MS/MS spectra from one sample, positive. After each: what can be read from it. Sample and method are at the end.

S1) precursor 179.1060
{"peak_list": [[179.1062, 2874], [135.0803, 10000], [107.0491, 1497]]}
Composition C11H15O2+; not identified further. Possibly formed in the source. Estimated probability 0.99. RT 297 s.
Peaks: 179.1062 C11H15O2+ precursor | 135.0803 C9H11O+ loss of C2H4O | 107.0491 C7H7O+ loss of C4H8O

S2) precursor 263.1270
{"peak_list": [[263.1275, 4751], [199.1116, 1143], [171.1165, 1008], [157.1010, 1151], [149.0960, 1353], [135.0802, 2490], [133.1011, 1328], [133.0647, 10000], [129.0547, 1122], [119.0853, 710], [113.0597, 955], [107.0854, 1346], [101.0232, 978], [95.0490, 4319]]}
Composition C15H19O4+; not identified further. Estimated probability 1.00. RT 320 s.
Peaks: 263.1275 C15H19O4+ precursor | 199.1116 C14H15O+ loss of CH2O2 + H2O | 171.1165 C13H15+ loss of C2H4O4 | 157.1010 C12H13+ | 149.0960 C10H13O+ | 135.0802 C9H11O+ | 133.1011 C10H13+ | 133.0647 C9H9O+ | 129.0547 C6H9O3+ | 119.0853 C9H11+ | 113.0597 C6H9O2+ | 107.0854 C8H11+ | 101.0232 C4H5O3+ | 95.0490 C6H7O+

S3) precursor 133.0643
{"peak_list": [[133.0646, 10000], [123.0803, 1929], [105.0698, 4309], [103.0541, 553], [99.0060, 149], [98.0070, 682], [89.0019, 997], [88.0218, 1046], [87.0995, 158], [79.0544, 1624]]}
Composition C9H9O+; not identified further. Class: Benzene and substituted derivatives. Estimated probability 1.00. RT 309 s.
Peaks: 133.0646 C9H9O+ precursor | 105.0698 C8H9+ loss of CO | 103.0541 C8H7+ loss of CH2O | 79.0544 C6H7+ loss of C3H2O

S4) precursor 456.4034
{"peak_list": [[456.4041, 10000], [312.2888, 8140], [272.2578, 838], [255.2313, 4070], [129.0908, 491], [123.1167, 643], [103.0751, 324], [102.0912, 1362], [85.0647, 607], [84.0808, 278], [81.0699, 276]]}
Composition C27H54NO4+; not identified further. Class: Fatty Acyls. Estimated probability 0.99. RT 310 s.
Peaks: 456.4041 C27H54NO4+ precursor | 312.2888 C19H38NO2+ | 272.2578 C16H34NO2+ | 255.2313 C16H31O2+ | 129.0908 C7H13O2+ | 123.1167 C9H15+ | 102.0912 C5H12NO+ | 85.0647 C5H9O+

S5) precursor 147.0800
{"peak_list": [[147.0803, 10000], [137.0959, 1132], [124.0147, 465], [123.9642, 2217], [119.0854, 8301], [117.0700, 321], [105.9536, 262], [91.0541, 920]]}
Composition C10H11O+; not identified further. Class: Benzene and substituted derivatives. Estimated probability 1.00. RT 299 s.
Peaks: 147.0803 C10H11O+ precursor | 119.0854 C9H11+ loss of CO | 91.0541 C7H7+ loss of C3H4O

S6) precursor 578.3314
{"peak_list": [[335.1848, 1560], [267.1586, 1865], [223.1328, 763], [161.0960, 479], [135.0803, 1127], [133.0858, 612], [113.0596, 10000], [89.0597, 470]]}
Likely formula C31H44O9 ([M+NH4]+, ion C31H48NO9+). Class: Benzene and substituted derivatives. Estimated probability 0.92. RT 292 s.
Structure candidates for C31H44O9 [M+NH4]+, most likely first: C=C(C)C(=O)OCCOCCOc1ccc(C(C)(C)c2ccc(OCCOCCOCCOCCO)cc2)cc1 (in silico) 0.19 | not listed 0.81
Peaks: 335.1848 C19H27O5+ | 267.1586 C15H23O4+ | 223.1328 C13H19O3+ | 161.0960 C11H13O+ | 135.0803 C9H11O+ | 113.0596 C6H9O2+

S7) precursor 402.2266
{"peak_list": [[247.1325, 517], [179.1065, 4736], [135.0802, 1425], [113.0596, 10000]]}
Likely formula C23H28O5 ([M+NH4]+, ion C23H32NO5+). Class: Benzene and substituted derivatives. Estimated probability 0.99. RT 300 s.
Structure candidates for C23H28O5 [M+NH4]+, most likely first: C=C(C)C(=O)OCCOc1ccc(C(C)(C)c2ccc(OCCO)cc2)cc1 (in silico) 0.20 | not listed 0.80
Peaks: 247.1325 C15H19O3+ | 179.1065 C11H15O2+ | 135.0802 C9H11O+ | 113.0596 C6H9O2+

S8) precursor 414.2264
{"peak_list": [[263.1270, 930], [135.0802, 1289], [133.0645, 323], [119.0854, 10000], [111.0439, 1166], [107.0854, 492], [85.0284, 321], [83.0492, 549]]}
Likely formula C24H28O5 ([M+NH4]+, ion C24H32NO5+). Estimated probability 0.96. RT 315 s.
Peaks: 263.1270 C15H19O4+ | 135.0802 C9H11O+ | 119.0854 C9H11+ | 111.0439 C6H7O2+ | 107.0854 C8H11+ | 83.0492 C5H7O+

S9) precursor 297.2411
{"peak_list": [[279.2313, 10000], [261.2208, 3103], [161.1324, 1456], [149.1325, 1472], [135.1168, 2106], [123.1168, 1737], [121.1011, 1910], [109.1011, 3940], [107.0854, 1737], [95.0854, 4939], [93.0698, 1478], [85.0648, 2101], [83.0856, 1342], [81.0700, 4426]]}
Composition C18H33O3+; not identified further. Estimated probability 1.00. RT 270 s.
Peaks: 279.2313 C18H31O2+ loss of H2O | 261.2208 C18H29O+ loss of 2 H2O | 161.1324 C12H17+ | 149.1325 C11H17+ | 135.1168 C10H15+ | 123.1168 C9H15+ | 121.1011 C9H13+ | 109.1011 C8H13+ | 107.0854 C8H11+ | 95.0854 C7H11+ | 93.0698 C7H9+ | 85.0648 C5H9O+ | 83.0856 C6H11+ | 81.0700 C6H9+

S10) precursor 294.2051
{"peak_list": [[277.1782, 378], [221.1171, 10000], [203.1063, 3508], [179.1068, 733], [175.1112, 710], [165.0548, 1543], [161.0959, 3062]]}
Composition C17H28NO3+; not identified further. Estimated probability 1.00. RT 312 s.
Peaks: 221.1171 C13H17O3+ loss of C4H11N | 179.1068 C11H15O2+ | 175.1112 C12H15O+ | 165.0548 C9H9O3+ | 161.0959 C11H13O+

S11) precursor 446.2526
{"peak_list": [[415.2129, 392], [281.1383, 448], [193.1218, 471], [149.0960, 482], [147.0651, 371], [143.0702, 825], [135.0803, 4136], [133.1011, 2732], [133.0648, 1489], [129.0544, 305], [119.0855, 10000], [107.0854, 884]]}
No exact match. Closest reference: Eplerenone, COC(=O)C1C=C2CC(=O)CCC2(C)C23OC2CC2(C)C(CCC24CCC(=O)O4)C13 ([M+NH4]+ 432.2381), shifted by +14.0157 (+CH2). 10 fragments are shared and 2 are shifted. Formula C25H32O6, [M+NH4]+. Most simply one more CH2 (methylated form or homolog), position undetermined. The scaffold is a hypothesis. RT 281 s.
Peaks: 415.2129 C24H31O6+ loss of CH5N | 281.1383 C15H21O5+ | 149.0960 C10H13O+ | 147.0651 C6H11O4+ | 143.0702 C7H11O3+ | 135.0803 C9H11O+ | 133.1011 C10H13+ | 133.0648 C9H9O+ | 129.0544 C6H9O3+ | 119.0855 C9H11+ | 107.0854 C8H11+

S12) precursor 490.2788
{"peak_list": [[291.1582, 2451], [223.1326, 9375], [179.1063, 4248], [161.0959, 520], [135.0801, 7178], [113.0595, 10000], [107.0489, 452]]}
Likely formula C27H36O7 ([M+NH4]+, ion C27H40NO7+). Class: Benzene and substituted derivatives. Estimated probability 0.96. RT 294 s.
Peaks: 291.1582 C17H23O4+ | 223.1326 C13H19O3+ | 179.1063 C11H15O2+ | 161.0959 C11H13O+ | 135.0801 C9H11O+ | 113.0595 C6H9O2+ | 107.0489 C7H7O+

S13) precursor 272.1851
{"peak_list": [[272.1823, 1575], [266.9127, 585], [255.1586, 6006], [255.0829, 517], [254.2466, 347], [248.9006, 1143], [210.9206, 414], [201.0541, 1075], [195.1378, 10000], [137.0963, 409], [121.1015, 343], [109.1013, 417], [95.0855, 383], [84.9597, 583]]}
Likely formula C14H22O4 ([M+NH4]+, ion C14H26NO4+). Estimated probability 0.96. RT 232 s.
Peaks: 272.1823 C14H26NO4+ precursor | 255.1586 C14H23O4+ loss of NH3 | 195.1378 C12H19O2+ loss of C2H7NO2 | 137.0963 C9H13O+ | 109.1013 C8H13+

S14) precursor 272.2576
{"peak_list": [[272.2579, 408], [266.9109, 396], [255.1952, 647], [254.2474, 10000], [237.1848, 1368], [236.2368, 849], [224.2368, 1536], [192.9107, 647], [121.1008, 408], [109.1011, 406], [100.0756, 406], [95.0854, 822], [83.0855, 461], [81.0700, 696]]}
Likely formula C16H33NO2 ([M+H]+, ion C16H34NO2+). Estimated probability 0.97. RT 253 s.
Peaks: 272.2579 C16H34NO2+ precursor | 254.2474 C16H32NO+ loss of H2O | 236.2368 C16H30N+ loss of 2 H2O | 224.2368 C15H30N+ loss of CH4O2 | 121.1008 C9H13+ | 109.1011 C8H13+ | 100.0756 C5H10NO+ | 95.0854 C7H11+ | 83.0855 C6H11+ | 81.0700 C6H9+

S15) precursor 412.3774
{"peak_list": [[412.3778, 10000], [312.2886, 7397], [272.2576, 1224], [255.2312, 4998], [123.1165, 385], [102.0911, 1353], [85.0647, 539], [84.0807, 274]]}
Likely formula C25H49NO3 ([M+H]+, ion C25H50NO3+). Class: Fatty Acyls. Estimated probability 0.90. RT 309 s.
Structure candidates for C25H49NO3 [M+H]+, most likely first: CCCCCCCCCCCCCC(=O)OCCN1C(C)(C)CC(O)CC1(C)C (in silico) 0.18 | not listed 0.82
Peaks: 412.3778 C25H50NO3+ precursor | 312.2886 C19H38NO2+ | 272.2576 C16H34NO2+ | 255.2312 C16H31O2+ | 123.1165 C9H15+ | 102.0911 C5H12NO+ | 85.0647 C5H9O+

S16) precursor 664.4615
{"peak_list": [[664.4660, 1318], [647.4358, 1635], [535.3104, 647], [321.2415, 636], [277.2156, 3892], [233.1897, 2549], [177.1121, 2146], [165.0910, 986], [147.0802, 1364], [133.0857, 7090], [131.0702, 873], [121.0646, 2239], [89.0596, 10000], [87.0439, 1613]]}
Level 3: related to the [M+NH4]+ ion of Nonoxynol-9, CCCCCCCCCc1ccc(OCCOCCOCCOCCOCCOCCOCCOCCOCCO)cc1, with +CH2O (+30.0106 Da). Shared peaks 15, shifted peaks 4. So [M+NH4]+ of C34H62O11. The scaffold is a hypothesis. RT 313 s.
Peaks: 664.4660 C34H66NO11+ precursor | 647.4358 C34H63O11+ loss of NH3 | 321.2415 C20H33O3+ | 277.2156 C18H29O2+ | 177.1121 C8H17O4+ | 165.0910 C10H13O2+ | 147.0802 C10H11O+ | 133.0857 C6H13O3+ | 131.0702 C6H11O3+ | 121.0646 C8H9O+ | 89.0596 C4H9O2+ | 87.0439 C4H7O2+

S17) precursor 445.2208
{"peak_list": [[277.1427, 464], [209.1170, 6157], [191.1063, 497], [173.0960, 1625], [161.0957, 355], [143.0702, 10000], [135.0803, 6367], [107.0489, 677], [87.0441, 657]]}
Likely formula C25H32O7 ([M+H]+, ion C25H33O7+). Class: Benzene and substituted derivatives. Estimated probability 0.98. RT 247 s.
Structure candidates for C25H32O7 [M+H]+, most likely first: C=C(C)C(=O)OCC(O)COc1ccc(C(C)(C)c2ccc(OCC(O)CO)cc2)cc1 (in silico) 0.19 | CC=CC(=O)OCC(O)COc1ccc(C(C)(C)c2ccc(OCC(O)CO)cc2)cc1 (in silico) 0.03 | not listed 0.78
Peaks: 277.1427 C16H21O4+ | 209.1170 C12H17O3+ | 191.1063 C12H15O2+ | 173.0960 C12H13O+ | 143.0702 C7H11O3+ | 135.0803 C9H11O+ | 107.0489 C7H7O+ | 87.0441 C4H7O2+

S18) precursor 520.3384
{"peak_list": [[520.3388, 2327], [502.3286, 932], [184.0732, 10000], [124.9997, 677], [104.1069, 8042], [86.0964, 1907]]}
LPC 18:2, C26H50NO7P, [M+H]+; lysophosphatidylcholine by its class-specific fragments. RT 291 s.
Peaks: 520.3388 C26H51NO7P+ precursor | 502.3286 C26H49NO6P+ loss of H2O | 184.0732 C5H15NO4P+ | 124.9997 C2H6O4P+ | 104.1069 C5H14NO+ | 86.0964 C5H12N+

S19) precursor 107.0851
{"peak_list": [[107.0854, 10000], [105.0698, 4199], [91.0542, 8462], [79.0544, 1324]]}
Composition C8H11+; not identified further. Estimated probability 1.00. RT 268 s.
Structure candidates for C8H12O [M+H-H2O]+, most likely first: 2,5-dimethylcyclohexa-2,4-dien-1-ol, CC1=CC=C(C)C(O)C1 0.07 | 1,5-dimethylcyclohexa-2,4-dien-1-ol, CC1=CC=CC(C)(O)C1 0.06 | 1,4-dimethylcyclohexa-2,4-dien-1-ol, CC1=CCC(C)(O)C=C1 0.05 | not listed 0.82
Peaks: 107.0854 C8H11+ precursor | 91.0542 C7H7+ loss of CH4 | 79.0544 C6H7+ loss of C2H4

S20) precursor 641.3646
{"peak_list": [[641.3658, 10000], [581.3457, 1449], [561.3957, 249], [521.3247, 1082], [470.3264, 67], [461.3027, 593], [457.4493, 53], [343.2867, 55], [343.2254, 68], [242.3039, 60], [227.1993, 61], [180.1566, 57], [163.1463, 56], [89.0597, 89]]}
Likely formula C35H54O9 ([M+Na]+, ion C35H54NaO9+). Estimated probability 0.93. RT 325 s.
Structure candidates for C35H54O9 [M+Na]+, most likely first: CC(=O)OC1CC2C(=O)CC3C(CCC4(C)C(C(C)C(OC(C)=O)C(CC(C)C)OC(C)=O)CCC34)C2(C)CC1OC(C)=O 0.25 | CC(=O)OC1CCC2(C)C(C1)C(=O)CC1C2CCC2(C)C1CC(OC(C)=O)C2C(C)CC(OC(C)=O)C(OC(C)=O)C(C)C 0.13 | CC(=O)OCC12CC(OC(C)=O)C(O)CC1=CC(OC(C)=O)C1C2CCC2(C)C(C(C)CCCC(C)C)CC(OC(C)=O)C12 0.06 | CC(=O)OCC(CCCC(C)C1CCC2C3C(OC(C)=O)CC4CC(OC(C)=O)CCC4(C)C3CC(=O)C12C)COC(C)=O (in silico) 0.05 | CC(=O)OC1C=C2C3CCC(C(C)C(CCC(C)C)OC(C)=O)C3(C)CC(O)C2C2(C)CCC(OC(C)=O)C(OC(C)=O)C12 (in silico) 0.03 | not listed 0.48
Peaks: 641.3658 C35H54NaO9+ precursor | 461.3027 C29H42NaO3+ | 227.1993 C14H27O2+

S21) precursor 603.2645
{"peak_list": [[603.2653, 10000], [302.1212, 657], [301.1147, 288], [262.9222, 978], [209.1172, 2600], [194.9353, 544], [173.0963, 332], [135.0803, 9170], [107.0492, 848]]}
Unassigned. RT 259 s.

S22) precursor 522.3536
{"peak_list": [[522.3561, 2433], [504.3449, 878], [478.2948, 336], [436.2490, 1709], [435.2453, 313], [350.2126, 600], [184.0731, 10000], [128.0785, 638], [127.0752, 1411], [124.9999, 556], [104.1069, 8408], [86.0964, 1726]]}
[M+H]+ of LPC 18:1, C26H52NO7P (rule-based lipid annotation). RT 310 s.
Peaks: 522.3561 C26H53NO7P+ precursor | 504.3449 C26H51NO6P+ loss of H2O | 184.0731 C5H15NO4P+ | 127.0752 C7H11O2+ | 124.9999 C2H6O4P+ | 104.1069 C5H14NO+ | 86.0964 C5H12N+

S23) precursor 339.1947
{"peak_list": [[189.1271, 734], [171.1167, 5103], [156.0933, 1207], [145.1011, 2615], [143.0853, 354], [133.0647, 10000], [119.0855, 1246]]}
Composition C22H27O3+; not identified further. Class: Benzene and substituted derivatives. Estimated probability 1.00. RT 278 s.
Peaks: 189.1271 C13H17O+ | 171.1167 C13H15+ | 156.0933 C12H12+• | 145.1011 C11H13+ | 133.0647 C9H9O+ | 119.0855 C9H11+

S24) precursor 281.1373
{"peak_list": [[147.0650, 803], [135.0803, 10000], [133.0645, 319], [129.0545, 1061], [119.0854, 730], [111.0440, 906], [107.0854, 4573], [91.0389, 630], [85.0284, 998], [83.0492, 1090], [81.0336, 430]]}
Composition C15H21O5+; not identified further. Estimated probability 0.99. RT 270 s.
Structure candidates for C15H22O6 [M+H-H2O]+, most likely first: Cc1ccc(C2OC(CO)C(O)C(C(O)CO)O2)cc1C 0.09 | Cc1ccc(C2OCC(O)C(C(O)C(O)CO)O2)c(C)c1 0.05 | not listed 0.86
Peaks: 147.0650 C6H11O4+ | 135.0803 C9H11O+ | 129.0545 C6H9O3+ | 119.0854 C9H11+ | 111.0440 C6H7O2+ | 107.0854 C8H11+ | 91.0389 C3H7O3+ | 85.0284 C4H5O2+ | 83.0492 C5H7O+ | 81.0336 C5H5O+

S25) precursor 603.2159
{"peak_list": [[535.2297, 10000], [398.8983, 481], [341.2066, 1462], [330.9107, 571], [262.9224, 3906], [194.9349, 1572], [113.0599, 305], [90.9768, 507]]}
No annotation. RT 306 s.

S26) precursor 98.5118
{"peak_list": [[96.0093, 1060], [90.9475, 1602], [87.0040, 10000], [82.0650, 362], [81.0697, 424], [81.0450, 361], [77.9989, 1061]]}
No annotation. RT 249 s.

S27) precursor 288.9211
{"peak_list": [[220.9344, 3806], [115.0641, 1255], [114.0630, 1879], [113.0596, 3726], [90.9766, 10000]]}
No annotation. RT 237 s.

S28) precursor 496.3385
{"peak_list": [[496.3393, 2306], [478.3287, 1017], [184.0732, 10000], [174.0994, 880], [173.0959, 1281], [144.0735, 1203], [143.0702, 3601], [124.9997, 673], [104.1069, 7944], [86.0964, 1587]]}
Fragments are those of a lysophosphatidylcholine. Mass fits LPC 16:0, C24H50NO7P, as [M+H]+. RT 302 s.
Peaks: 496.3393 C24H51NO7P+ precursor | 478.3287 C24H49NO6P+ loss of H2O | 184.0732 C5H15NO4P+ | 173.0959 C12H13O+ | 143.0702 C7H11O3+ | 124.9997 C2H6O4P+ | 104.1069 C5H14NO+ | 86.0964 C5H12N+

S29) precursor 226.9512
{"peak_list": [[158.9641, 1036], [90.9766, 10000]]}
Not annotated. RT 233 s.

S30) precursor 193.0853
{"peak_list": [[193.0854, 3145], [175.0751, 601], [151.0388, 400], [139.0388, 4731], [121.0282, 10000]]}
Composition C11H13O3+; not identified further. Estimated probability 1.00. RT 307 s.
Peaks: 193.0854 C11H13O3+ precursor | 175.0751 C11H11O2+ loss of H2O | 151.0388 C8H7O3+ loss of C3H6 | 139.0388 C7H7O3+ loss of C4H6 | 121.0282 C7H5O2+ loss of C4H8O

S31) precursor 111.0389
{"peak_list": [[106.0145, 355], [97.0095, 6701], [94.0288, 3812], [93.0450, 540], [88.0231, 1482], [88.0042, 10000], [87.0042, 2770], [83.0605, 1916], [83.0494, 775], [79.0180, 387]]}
Unknown. RT 289 s.

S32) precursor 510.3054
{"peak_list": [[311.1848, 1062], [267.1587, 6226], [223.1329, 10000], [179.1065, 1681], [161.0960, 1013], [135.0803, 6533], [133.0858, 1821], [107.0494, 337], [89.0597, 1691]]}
Likely formula C27H40O8 ([M+NH4]+, ion C27H44NO8+). Class: Benzene and substituted derivatives. Estimated probability 0.98. RT 233 s.
Structure candidates for C27H40O8 [M+NH4]+, most likely first: CC(C)(c1ccc(OCCOCCOCCO)cc1)c1ccc(OCCOCCOCCO)cc1 0.25 | CC(C)(c1ccc(OCCOCCO)cc1)c1ccc(OCCOCCOCCOCCO)cc1 (in silico) 0.08 | CCC(c1ccc(OCCOCCOCCO)cc1)c1ccc(OCCOCCOCCO)cc1 0.04 | not listed 0.63
Peaks: 311.1848 C17H27O5+ | 267.1587 C15H23O4+ | 223.1329 C13H19O3+ | 179.1065 C11H15O2+ | 161.0960 C11H13O+ | 135.0803 C9H11O+

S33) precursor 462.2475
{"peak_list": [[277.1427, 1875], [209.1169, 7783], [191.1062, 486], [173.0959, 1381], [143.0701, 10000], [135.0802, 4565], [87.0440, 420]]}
Likely formula C25H32O7 ([M+NH4]+, ion C25H36NO7+). Class: Benzene and substituted derivatives. Estimated probability 0.99. RT 247 s.
Structure candidates for C25H32O7 [M+NH4]+, most likely first: C=C(C)C(=O)OCC(O)COc1ccc(C(C)(C)c2ccc(OCC(O)CO)cc2)cc1 (in silico) 0.23 | not listed 0.77
Peaks: 277.1427 C16H21O4+ | 209.1169 C12H17O3+ | 191.1062 C12H15O2+ | 173.0959 C12H13O+ | 143.0701 C7H11O3+ | 135.0802 C9H11O+ | 87.0440 C4H7O2+

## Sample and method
Organism: Homo sapiens
MS platform: Q Exactive
Extract: methanol-water (1:1)
Clinical group: no disease reported
Method: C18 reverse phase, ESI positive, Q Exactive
Material: tooth powder
Study: phase2 1000 teeth
